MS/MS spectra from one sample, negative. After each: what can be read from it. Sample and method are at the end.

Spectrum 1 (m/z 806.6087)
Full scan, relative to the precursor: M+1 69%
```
78.9577 -- 13
115.9198 -- 9
140.0107 -- 9
196.0366 -- 4
217.9170 -- 4
217.9382 -- 4
305.2473 -- 18
331.2646 -- 99 [C22H35O2-]
359.2955 -- 100 [C24H39O2-]
446.3017 -- 4
464.3159 -- 15 [C23H47NO6P-]
492.3478 -- 9
628.5210 -- 5
806.6096 -- 54 [C47H85NO7P- (precursor)]
```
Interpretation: Likely formula C47H86NO7P ([M-H]-, ion C47H85NO7P-). Confidence 0.91. Eluted at 419 s. Energy setting: 30.

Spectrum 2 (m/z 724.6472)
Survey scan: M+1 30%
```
255.2332 -- 8 [C16H31O2-]
267.2332 -- 31 [C17H31O2-]
283.2640 -- 5
284.2675 -- 3
364.3598 -- 12
365.3430 -- 16 [C24H45O2-]
390.3748 -- 5 [C26H48NO-]
406.3694 -- 19 [C26H48NO2-]
408.3860 -- 35
420.3846 -- 23 [C27H50NO2-]
628.5992 -- 4
664.6266 -- 100 [C42H82NO4- loss of C2H4O2]
```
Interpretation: [M+CH3COO]- of Cer 42:1;O3, C42H83NO4; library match, given at the level the spectrum supports. Sum composition; the individual chains are not resolved. Eluted at 428 s. Energy setting: 30.

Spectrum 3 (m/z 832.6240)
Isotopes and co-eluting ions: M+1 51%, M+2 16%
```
78.9578 -- 6
140.0111 -- 4 [C2H7NO4P-]
196.0377 -- 5 [C5H11NO5P-]
259.2429 -- 8 [C19H31-]
303.2331 -- 100 [C20H31O2-]
528.3838 -- 7 [C29H55NO5P-]
546.3937 -- 16 [C29H57NO6P-]
832.6266 -- 18 [C49H87NO7P- (precursor)]
```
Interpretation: Likely formula C49H88NO7P ([M-H]-, ion C49H87NO7P-). Confidence 0.99. Eluted at 428 s. Energy setting: 30.

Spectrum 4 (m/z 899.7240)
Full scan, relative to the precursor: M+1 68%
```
78.9578 -- 49
168.0424 -- 43 [C4H11NO4P-]
825.6871 -- 100 [C48H94N2O6P- loss of C3H6O2]
```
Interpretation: [M+CH3COO]- of SM 44:2;O2, C49H97N2O6P. Confidence 1.00. Eluted at 430 s. Energy setting: 30.

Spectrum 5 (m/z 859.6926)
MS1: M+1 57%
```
78.9578 -- 46
168.0423 -- 46 [C4H11NO4P-]
799.6714 -- 100 [C46H92N2O6P- loss of C2H4O2]
```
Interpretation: Fragments are those of a sphingomyelin. Mass fits SM 42:1;O2, C47H95N2O6P, as [M+HCOO]-. Only the total of carbons and double bonds is known. Eluted at 434 s. Energy setting: 30.

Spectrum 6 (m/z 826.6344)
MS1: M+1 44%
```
78.9579 -- 4
140.0109 -- 4
281.2487 -- 100 [C18H33O2-]
365.3422 -- 37 [C24H45O2-]
562.3895 -- 3
826.6356 -- 24 [C47H89NO8P- (precursor)]
```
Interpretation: Head-group and chain ions give phosphatidylethanolamine: PE 18:1_24:1, C47H90NO8P, [M-H]-. Chain lengths come from the fragments; sn-positions and double-bond positions are open. Eluted at 444 s. Energy setting: 30.

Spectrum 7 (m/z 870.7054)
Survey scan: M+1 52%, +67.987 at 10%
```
71.0125 -- 33
85.0284 -- 6
89.0232 -- 25
101.0232 -- 34
113.0233 -- 17
119.0339 -- 17
143.0341 -- 6 [C6H7O4-]
161.0454 -- 3
179.0552 -- 8 [C6H11O6-]
237.2223 -- 6 [C16H29O-]
349.3500 -- 3
366.3757 -- 5
367.3594 -- 7
392.3907 -- 23 [C26H50NO-]
408.3850 -- 6 [C26H50NO2-]
600.6112 -- 5
648.6310 -- 75 [C42H82NO3-]
810.6850 -- 100 [C48H92NO8- loss of C2H4O2]
```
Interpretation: [M+CH3COO]- of HexCer 42:1;O2, C48H93NO8. Confidence 0.98. Eluted at 448 s. Energy setting: 30.

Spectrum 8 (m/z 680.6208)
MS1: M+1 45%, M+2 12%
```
237.2222 -- 17 [C16H29O-]
263.2383 -- 10 [C18H31O-]
321.3163 -- 15 [C22H41O-]
338.3430 -- 11 [C22H44NO-]
339.3268 -- 8 [C22H43O2-]
364.3588 -- 53 [C24H46NO-]
380.3535 -- 7 [C24H46NO2-]
572.5791 -- 6 [C39H74NO-]
588.5727 -- 6 [C39H74NO2- loss of C3H8O3]
590.5887 -- 10 [C39H76NO2- loss of C3H6O3]
620.5995 -- 100 [C40H78NO3- loss of C2H4O2]
```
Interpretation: Ion formula C42H82NO5-; adduct and structure open. Likely class: Sphingolipids. Confidence 1.00. Eluted at 449 s. Energy setting: 30.

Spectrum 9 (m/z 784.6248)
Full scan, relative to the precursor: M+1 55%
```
78.9577 -- 4
140.0105 -- 3
255.2331 -- 31 [C16H31O2-]
337.3115 -- 100 [C22H41O2-]
365.3428 -- 17 [C24H45O2-]
464.3158 -- 6 [C23H47NO6P-]
784.6240 -- 25 [C45H87NO7P- (precursor)]
```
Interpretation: Likely formula C45H88NO7P ([M-H]-, ion C45H87NO7P-). Confidence 0.98. Eluted at 462 s. Energy setting: 30.

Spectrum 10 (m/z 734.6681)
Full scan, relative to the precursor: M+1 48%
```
237.2211 -- 4
364.3557 -- 3
375.3624 -- 4
390.3743 -- 22 [C26H48NO-]
392.3915 -- 4
418.4062 -- 22 [C28H52NO-]
626.6240 -- 5 [C43H80NO-]
644.6373 -- 8
674.6471 -- 100 [C44H84NO3- loss of C2H4O2]
```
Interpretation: Likely formula C44H85NO3 ([M+CH3COO]-, ion C46H88NO5-). Confidence 0.99. Eluted at 483 s. Energy setting: 30.

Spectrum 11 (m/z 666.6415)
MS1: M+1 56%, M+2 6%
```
161.0095 -- 7
259.3199 -- 7
276.8955 -- 7
308.1356 -- 7
314.6829 -- 8
604.6030 -- 14 [C40H78NO2- loss of C2H6O2]
606.6212 -- 100 [C40H80NO2- loss of C2H4O2]
649.1668 -- 9
```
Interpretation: Ion formula C42H84NO4-; adduct and structure open. Confidence 0.90. Eluted at 486 s. Energy setting: 30.

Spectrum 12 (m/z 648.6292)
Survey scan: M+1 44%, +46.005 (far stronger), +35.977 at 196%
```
72.0691 -- 4
237.2224 -- 23 [C16H29O-]
263.2380 -- 15 [C18H31O-]
266.2494 -- 5 [C17H32NO-]
349.3478 -- 24 [C24H45O-]
366.3742 -- 16 [C24H48NO-]
367.3584 -- 13 [C24H47O2-]
392.3901 -- 93 [C26H50NO-]
408.3849 -- 12 [C26H50NO2-]
600.6096 -- 12
616.6042 -- 7
618.6207 -- 14
648.6309 -- 100 [C42H82NO3- (precursor)]
```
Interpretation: [M-H]- of C42H83NO3. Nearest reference: Cer 42:1;O2; the fit is partial. Sum composition; the individual chains are not resolved. Eluted at 487 s. Energy setting: 30.

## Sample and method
Source: Homo sapiens
MS platform: Thermo Q Exactive HF hybrid Orbitrap
Study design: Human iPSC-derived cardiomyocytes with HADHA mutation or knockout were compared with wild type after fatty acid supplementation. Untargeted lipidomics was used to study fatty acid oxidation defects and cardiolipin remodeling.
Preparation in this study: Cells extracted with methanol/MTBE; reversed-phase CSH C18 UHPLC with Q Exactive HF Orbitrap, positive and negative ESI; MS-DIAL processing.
Run details: treatment: fatty acid supplementation; time: 12 days; genotype: HADHA mutant; method: reversed phase C18, negative mode; material: iPSC-derived cardiomyocytes; mass range: lowmz
Dataset: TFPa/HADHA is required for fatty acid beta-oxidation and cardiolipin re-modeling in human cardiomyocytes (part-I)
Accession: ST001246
